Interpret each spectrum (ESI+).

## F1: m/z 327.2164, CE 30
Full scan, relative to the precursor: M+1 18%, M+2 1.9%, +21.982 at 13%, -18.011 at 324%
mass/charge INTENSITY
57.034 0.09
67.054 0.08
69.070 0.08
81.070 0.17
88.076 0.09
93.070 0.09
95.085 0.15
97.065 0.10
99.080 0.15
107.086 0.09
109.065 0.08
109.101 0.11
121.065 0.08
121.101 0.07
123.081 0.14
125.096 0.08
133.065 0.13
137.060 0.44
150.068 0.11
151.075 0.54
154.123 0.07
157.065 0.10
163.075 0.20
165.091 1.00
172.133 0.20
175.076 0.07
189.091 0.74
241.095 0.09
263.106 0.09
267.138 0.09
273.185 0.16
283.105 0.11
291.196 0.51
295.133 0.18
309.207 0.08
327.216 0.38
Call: Tentative composition C18H31O5+. Confidence 0.70. RT 200 s.
Fragment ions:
  m/z 327.216 C18H31O5+ (precursor)
  m/z 291.196 C18H27O3+
  m/z 273.185 C18H25O2+
  m/z 175.076 C11H11O2+
  m/z 165.091 C10H13O2+
  m/z 163.075 C10H11O2+
  m/z 157.065 C11H9O+
  m/z 151.075 C9H11O2+
  m/z 150.068 C9H10O2+•
  m/z 137.060 C8H9O2+
  m/z 133.065 C9H9O+
  m/z 125.096 C8H13O+
  m/z 123.081 C8H11O+
  m/z 121.101 C9H13+
  m/z 121.065 C8H9O+
  m/z 109.101 C8H13+
  m/z 109.065 C7H9O+
  m/z 107.086 C8H11+
  m/z 99.080 C6H11O+
  m/z 97.065 C6H9O+
  m/z 95.085 C7H11+
  m/z 93.070 C7H9+
  m/z 81.070 C6H9+
  m/z 69.070 C5H9+
  m/z 67.054 C5H7+
  m/z 57.034 C3H5O+

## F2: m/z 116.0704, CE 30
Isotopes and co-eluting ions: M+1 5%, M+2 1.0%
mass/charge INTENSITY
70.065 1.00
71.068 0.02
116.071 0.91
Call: C5H9NO2, seen as [M+H]+; assigned to Proline, O=C(O)C1CCCN1. Confidence 0.92. RT 195 s.
Chance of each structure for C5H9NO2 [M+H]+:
  92% Proline, O=C(O)C1CCCN1
  8% none of these
Fragment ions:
  m/z 116.071 C5H10NO2+ (precursor)
  m/z 70.065 C4H8N+ pyrrolinium (proline/pyrrolidine immonium)

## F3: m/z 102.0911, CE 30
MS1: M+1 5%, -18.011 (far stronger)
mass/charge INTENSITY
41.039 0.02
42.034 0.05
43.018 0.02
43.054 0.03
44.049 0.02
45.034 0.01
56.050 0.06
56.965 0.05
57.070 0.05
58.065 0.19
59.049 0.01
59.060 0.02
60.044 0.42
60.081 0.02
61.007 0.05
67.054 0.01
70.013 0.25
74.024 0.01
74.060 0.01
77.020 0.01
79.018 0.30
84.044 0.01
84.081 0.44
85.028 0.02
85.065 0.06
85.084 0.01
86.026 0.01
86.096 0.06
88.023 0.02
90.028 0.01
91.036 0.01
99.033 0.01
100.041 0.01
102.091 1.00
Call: Composition C5H12NO+; not identified further. Confidence 0.98. RT 195 s.
Fragment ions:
  m/z 102.091 C5H12NO+ (precursor)
  m/z 85.065 C5H9O+
  m/z 84.081 C5H10N+
  m/z 60.044 C2H6NO+
  m/z 58.065 C3H8N+
  m/z 57.070 C4H9+
  m/z 56.050 C3H6N+
  m/z 43.054 C3H7+
  m/z 43.018 C2H3O+
  m/z 42.034 C2H4N+
  m/z 41.039 C3H5+

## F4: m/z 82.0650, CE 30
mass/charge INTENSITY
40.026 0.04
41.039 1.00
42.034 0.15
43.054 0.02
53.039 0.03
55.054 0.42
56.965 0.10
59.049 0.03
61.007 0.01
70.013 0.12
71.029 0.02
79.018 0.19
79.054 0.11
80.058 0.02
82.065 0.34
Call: Composition C5H8N+; not identified further. Confidence 0.99. RT 193 s.
Fragment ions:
  m/z 82.065 C5H8N+ (precursor)
  m/z 55.054 C4H7+
  m/z 42.034 C2H4N+
  m/z 41.039 C3H5+

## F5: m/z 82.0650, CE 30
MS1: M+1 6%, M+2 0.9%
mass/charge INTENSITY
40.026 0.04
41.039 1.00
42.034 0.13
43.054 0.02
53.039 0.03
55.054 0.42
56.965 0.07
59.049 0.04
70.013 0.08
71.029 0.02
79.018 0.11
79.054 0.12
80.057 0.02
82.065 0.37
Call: Composition C5H8N+; not identified further. Confidence 0.99. RT 199 s.
Fragment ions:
  m/z 82.065 C5H8N+ (precursor)
  m/z 55.054 C4H7+
  m/z 42.034 C2H4N+
  m/z 41.039 C3H5+

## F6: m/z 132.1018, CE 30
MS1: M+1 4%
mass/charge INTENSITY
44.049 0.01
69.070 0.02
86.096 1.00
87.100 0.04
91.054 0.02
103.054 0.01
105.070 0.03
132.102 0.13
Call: C6H14NO2+; most likely C6H13NO2 as [M+H]+. No structure assigned. Likely class: Carboxylic acids and derivatives. Confidence 0.99. RT 192 s.
Chance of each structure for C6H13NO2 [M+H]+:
  7% 2-(propylamino)propanoic acid, CCCNC(C)C(=O)O
  7% Leucine, CC(C)CC(N)C(=O)O
  86% none of these
Fragment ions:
  m/z 132.102 C6H14NO2+ (precursor)
  m/z 86.096 C5H12N+

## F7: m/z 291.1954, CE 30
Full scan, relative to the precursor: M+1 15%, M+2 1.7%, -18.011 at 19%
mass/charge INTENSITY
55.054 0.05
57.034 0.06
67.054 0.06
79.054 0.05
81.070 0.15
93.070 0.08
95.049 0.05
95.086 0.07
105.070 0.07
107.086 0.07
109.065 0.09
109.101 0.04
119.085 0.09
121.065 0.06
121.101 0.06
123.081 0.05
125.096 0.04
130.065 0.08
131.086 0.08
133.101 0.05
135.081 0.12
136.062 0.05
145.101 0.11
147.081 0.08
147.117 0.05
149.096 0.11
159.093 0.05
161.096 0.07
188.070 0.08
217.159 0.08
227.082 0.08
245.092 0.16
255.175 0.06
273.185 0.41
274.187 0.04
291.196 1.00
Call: Composition C18H27O3+; not identified further. Confidence 1.00. RT 198 s.
Fragment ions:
  m/z 291.196 C18H27O3+ (precursor)
  m/z 273.185 C18H25O2+
  m/z 255.175 C18H23O+
  m/z 217.159 C15H21O+
  m/z 161.096 C11H13O+
  m/z 149.096 C10H13O+
  m/z 147.117 C11H15+
  m/z 147.081 C10H11O+
  m/z 145.101 C11H13+
  m/z 135.081 C9H11O+
  m/z 133.101 C10H13+
  m/z 131.086 C10H11+
  m/z 125.096 C8H13O+
  m/z 123.081 C8H11O+
  m/z 121.101 C9H13+
  m/z 121.065 C8H9O+
  m/z 119.085 C9H11+
  m/z 109.101 C8H13+
  m/z 109.065 C7H9O+
  m/z 107.086 C8H11+
  m/z 105.070 C8H9+
  m/z 95.086 C7H11+
  m/z 95.049 C6H7O+
  m/z 93.070 C7H9+
  m/z 81.070 C6H9+
  m/z 79.054 C6H7+
  m/z 67.054 C5H7+
  m/z 57.034 C3H5O+
  m/z 55.054 C4H7+

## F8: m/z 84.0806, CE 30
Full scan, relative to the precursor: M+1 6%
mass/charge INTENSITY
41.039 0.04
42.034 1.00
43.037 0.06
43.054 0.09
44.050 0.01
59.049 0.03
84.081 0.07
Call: Composition C5H10N+; not identified further. Likely class: Organonitrogen compounds. Confidence 0.99. RT 193 s.
Fragment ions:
  m/z 84.081 C5H10N+ (precursor)
  m/z 43.054 C3H7+
  m/z 42.034 C2H4N+

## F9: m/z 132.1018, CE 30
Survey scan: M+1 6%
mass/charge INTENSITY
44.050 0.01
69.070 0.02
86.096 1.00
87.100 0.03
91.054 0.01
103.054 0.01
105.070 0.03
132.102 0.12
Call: Composition C6H14NO2+; not identified further. Confidence 1.00. RT 199 s.
Fragment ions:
  m/z 132.102 C6H14NO2+ (precursor)
  m/z 86.096 C5H12N+

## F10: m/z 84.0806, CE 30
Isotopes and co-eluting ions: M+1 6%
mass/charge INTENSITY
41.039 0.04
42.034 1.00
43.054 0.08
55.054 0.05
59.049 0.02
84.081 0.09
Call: Composition C5H10N+; not identified further. Likely class: Organonitrogen compounds. Confidence 0.99. RT 189 s.
Fragment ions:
  m/z 84.081 C5H10N+ (precursor)
  m/z 55.054 C4H7+
  m/z 43.054 C3H7+
  m/z 42.034 C2H4N+

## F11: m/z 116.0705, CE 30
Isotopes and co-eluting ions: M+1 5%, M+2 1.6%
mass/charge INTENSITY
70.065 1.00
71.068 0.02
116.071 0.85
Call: C5H9NO2, seen as [M+H]+; assigned to Proline, O=C(O)C1CCCN1. Likely class: Carboxylic acids and derivatives. Confidence 0.92. RT 189 s.
Chance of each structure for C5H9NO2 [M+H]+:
  92% Proline, O=C(O)C1CCCN1
  8% none of these
Fragment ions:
  m/z 116.071 C5H10NO2+ (precursor)
  m/z 70.065 C4H8N+ pyrrolinium (proline/pyrrolidine immonium)

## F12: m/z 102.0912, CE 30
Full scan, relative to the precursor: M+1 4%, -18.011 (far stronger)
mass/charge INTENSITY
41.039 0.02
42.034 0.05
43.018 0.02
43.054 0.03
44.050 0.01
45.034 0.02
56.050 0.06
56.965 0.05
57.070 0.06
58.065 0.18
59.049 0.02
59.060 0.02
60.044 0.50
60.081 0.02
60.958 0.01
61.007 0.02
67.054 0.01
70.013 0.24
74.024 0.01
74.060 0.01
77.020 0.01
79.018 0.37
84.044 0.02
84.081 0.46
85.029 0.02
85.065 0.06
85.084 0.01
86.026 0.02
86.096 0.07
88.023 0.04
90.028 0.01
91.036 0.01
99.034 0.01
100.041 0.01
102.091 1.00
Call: Composition C5H12NO+; not identified further. Confidence 0.98. RT 189 s.
Fragment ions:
  m/z 102.091 C5H12NO+ (precursor)
  m/z 85.065 C5H9O+
  m/z 84.081 C5H10N+
  m/z 60.044 C2H6NO+
  m/z 58.065 C3H8N+
  m/z 57.070 C4H9+
  m/z 56.050 C3H6N+
  m/z 43.054 C3H7+
  m/z 43.018 C2H3O+
  m/z 42.034 C2H4N+

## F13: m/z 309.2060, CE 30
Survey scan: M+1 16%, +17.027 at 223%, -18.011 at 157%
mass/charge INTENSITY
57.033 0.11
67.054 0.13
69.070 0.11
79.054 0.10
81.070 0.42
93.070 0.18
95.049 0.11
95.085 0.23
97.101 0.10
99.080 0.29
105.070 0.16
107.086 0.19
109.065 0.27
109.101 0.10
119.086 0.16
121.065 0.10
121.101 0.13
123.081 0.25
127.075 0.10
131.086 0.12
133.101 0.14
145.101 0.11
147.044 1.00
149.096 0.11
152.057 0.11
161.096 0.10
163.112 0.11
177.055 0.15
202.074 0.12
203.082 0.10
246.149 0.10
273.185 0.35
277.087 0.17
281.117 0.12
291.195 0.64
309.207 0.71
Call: Composition C18H29O4+; not identified further. Confidence 1.00. RT 193 s.
Fragment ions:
  m/z 309.207 C18H29O4+ (precursor)
  m/z 291.195 C18H27O3+
  m/z 273.185 C18H25O2+
  m/z 163.112 C11H15O+
  m/z 161.096 C11H13O+
  m/z 149.096 C10H13O+
  m/z 147.044 C9H7O2+
  m/z 145.101 C11H13+
  m/z 133.101 C10H13+
  m/z 131.086 C10H11+
  m/z 127.075 C7H11O2+
  m/z 123.081 C8H11O+
  m/z 121.101 C9H13+
  m/z 121.065 C8H9O+
  m/z 119.086 C9H11+
  m/z 109.101 C8H13+
  m/z 109.065 C7H9O+
  m/z 107.086 C8H11+
  m/z 105.070 C8H9+
  m/z 99.080 C6H11O+
  m/z 97.101 C7H13+
  m/z 95.085 C7H11+
  m/z 95.049 C6H7O+
  m/z 93.070 C7H9+
  m/z 81.070 C6H9+
  m/z 79.054 C6H7+
  m/z 69.070 C5H9+
  m/z 67.054 C5H7+
  m/z 57.033 C3H5O+

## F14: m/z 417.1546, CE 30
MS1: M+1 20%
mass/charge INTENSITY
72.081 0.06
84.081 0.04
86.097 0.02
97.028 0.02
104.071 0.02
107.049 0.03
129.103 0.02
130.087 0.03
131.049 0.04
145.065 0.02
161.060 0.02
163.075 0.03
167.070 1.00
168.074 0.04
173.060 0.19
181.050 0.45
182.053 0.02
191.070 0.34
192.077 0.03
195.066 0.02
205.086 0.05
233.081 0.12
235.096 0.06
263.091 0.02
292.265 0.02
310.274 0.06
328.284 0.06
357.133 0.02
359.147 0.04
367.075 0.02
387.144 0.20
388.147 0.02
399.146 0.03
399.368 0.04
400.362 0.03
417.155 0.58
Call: Composition C22H25O8+; not identified further. Likely class: Furanoid lignans. Confidence 1.00. RT 193 s.
Fragment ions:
  m/z 417.155 C22H25O8+ (precursor)
  m/z 387.144 C21H23O7+
  m/z 235.096 C13H15O4+
  m/z 233.081 C13H13O4+
  m/z 205.086 C12H13O3+
  m/z 191.070 C11H11O3+
  m/z 181.050 C9H9O4+
  m/z 173.060 C11H9O2+
  m/z 167.070 C9H11O3+

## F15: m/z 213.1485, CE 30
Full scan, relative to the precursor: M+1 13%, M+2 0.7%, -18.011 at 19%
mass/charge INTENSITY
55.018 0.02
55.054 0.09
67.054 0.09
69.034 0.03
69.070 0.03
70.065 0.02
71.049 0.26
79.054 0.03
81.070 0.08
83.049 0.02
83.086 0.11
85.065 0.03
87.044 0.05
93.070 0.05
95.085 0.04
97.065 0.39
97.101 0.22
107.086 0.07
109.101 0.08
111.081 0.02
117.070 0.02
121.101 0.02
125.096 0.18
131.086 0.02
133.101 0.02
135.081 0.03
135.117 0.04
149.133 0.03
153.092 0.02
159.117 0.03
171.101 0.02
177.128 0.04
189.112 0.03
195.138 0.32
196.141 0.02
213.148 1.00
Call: Level 3: related to the [M+H-2H2O]+ ion of 12-Hydroxy lauric acid, O=C(O)CCCCCCCCCCCO, with +O2 (+31.9898 Da). Ion formula C12H21O3+. The formula is firmer than the structure. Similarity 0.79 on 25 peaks. RT 197 s.
Fragment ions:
  m/z 213.148 C12H21O3+ (precursor)
  m/z 195.138 C12H19O2+
  m/z 171.101 C9H15O3+
  m/z 153.092 C9H13O2+
  m/z 135.117 C10H15+
  m/z 125.096 C8H13O+
  m/z 121.101 C9H13+
  m/z 111.081 C7H11O+
  m/z 109.101 C8H13+
  m/z 107.086 C8H11+
  m/z 97.101 C7H13+
  m/z 97.065 C6H9O+
  m/z 95.085 C7H11+
  m/z 93.070 C7H9+
  m/z 87.044 C4H7O2+
  m/z 85.065 C5H9O+
  m/z 83.086 C6H11+
  m/z 83.049 C5H7O+
  m/z 81.070 C6H9+
  m/z 79.054 C6H7+
  m/z 71.049 C4H7O+
  m/z 69.070 C5H9+
  m/z 69.034 C4H5O+
  m/z 67.054 C5H7+
  m/z 55.054 C4H7+
  m/z 55.018 C3H3O+

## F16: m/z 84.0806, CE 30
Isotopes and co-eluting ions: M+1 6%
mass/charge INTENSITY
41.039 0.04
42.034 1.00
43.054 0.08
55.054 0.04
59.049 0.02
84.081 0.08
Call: Composition C5H10N+; not identified further. Likely class: Organonitrogen compounds. Confidence 0.99. RT 200 s.
Fragment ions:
  m/z 84.081 C5H10N+ (precursor)
  m/z 43.054 C3H7+
  m/z 42.034 C2H4N+

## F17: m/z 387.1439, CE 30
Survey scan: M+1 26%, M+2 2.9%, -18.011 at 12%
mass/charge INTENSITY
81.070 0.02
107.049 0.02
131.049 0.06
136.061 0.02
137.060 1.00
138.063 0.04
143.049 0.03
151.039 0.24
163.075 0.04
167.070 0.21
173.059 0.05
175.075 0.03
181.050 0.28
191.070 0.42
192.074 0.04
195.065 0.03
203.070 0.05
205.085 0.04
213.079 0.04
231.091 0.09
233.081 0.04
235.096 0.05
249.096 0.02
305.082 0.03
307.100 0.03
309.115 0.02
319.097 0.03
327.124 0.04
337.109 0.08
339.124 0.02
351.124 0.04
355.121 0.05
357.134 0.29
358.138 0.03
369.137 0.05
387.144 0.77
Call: Composition C21H23O7+; not identified further. Confidence 1.00. RT 200 s.
Fragment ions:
  m/z 387.144 C21H23O7+ (precursor)
  m/z 357.134 C20H21O6+
  m/z 351.124 C21H19O5+
  m/z 235.096 C13H15O4+
  m/z 203.070 C12H11O3+
  m/z 191.070 C11H11O3+
  m/z 181.050 C9H9O4+
  m/z 173.059 C11H9O2+
  m/z 167.070 C9H11O3+
  m/z 163.075 C10H11O2+
  m/z 151.039 C8H7O3+
  m/z 137.060 C8H9O2+
  m/z 131.049 C9H7O+

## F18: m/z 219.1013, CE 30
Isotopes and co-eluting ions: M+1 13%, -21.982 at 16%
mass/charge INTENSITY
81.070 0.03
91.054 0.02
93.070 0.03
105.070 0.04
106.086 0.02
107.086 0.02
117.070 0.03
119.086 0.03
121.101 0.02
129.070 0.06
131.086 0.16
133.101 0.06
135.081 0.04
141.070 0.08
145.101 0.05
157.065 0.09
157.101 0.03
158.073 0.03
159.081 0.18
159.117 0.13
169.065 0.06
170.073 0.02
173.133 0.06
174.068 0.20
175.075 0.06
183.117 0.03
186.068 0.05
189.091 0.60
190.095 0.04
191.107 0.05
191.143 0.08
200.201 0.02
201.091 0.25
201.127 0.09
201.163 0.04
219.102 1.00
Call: Composition C13H15O3+; not identified further. Confidence 1.00. RT 198 s.
Fragment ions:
  m/z 219.102 C13H15O3+ (precursor)
  m/z 201.091 C13H13O2+
  m/z 191.107 C12H15O2+
  m/z 189.091 C12H13O2+
  m/z 175.075 C11H11O2+
  m/z 174.068 C11H10O2+•
  m/z 169.065 C12H9O+
  m/z 159.081 C11H11O+
  m/z 157.101 C12H13+
  m/z 157.065 C11H9O+
  m/z 145.101 C11H13+
  m/z 141.070 C11H9+
  m/z 135.081 C9H11O+
  m/z 133.101 C10H13+
  m/z 131.086 C10H11+
  m/z 129.070 C10H9+
  m/z 119.086 C9H11+
  m/z 117.070 C9H9+
  m/z 105.070 C8H9+
  m/z 93.070 C7H9+
  m/z 91.054 C7H7+
  m/z 81.070 C6H9+

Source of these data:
Species: Medicago sativa (alfalfa silage)
Mass spectrometer: Thermo Orbitrap Exploris 120
Treatment: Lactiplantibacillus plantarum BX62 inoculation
Method: positive mode
Material: alfalfa silage
Sample metadata: sample source: BX62 Silage; chromatography: Reversed phase; Phenomenex Kinetex HILIC (50 x 2.1 mm, 2.6 μm); factor: BX62 inoculation
Study: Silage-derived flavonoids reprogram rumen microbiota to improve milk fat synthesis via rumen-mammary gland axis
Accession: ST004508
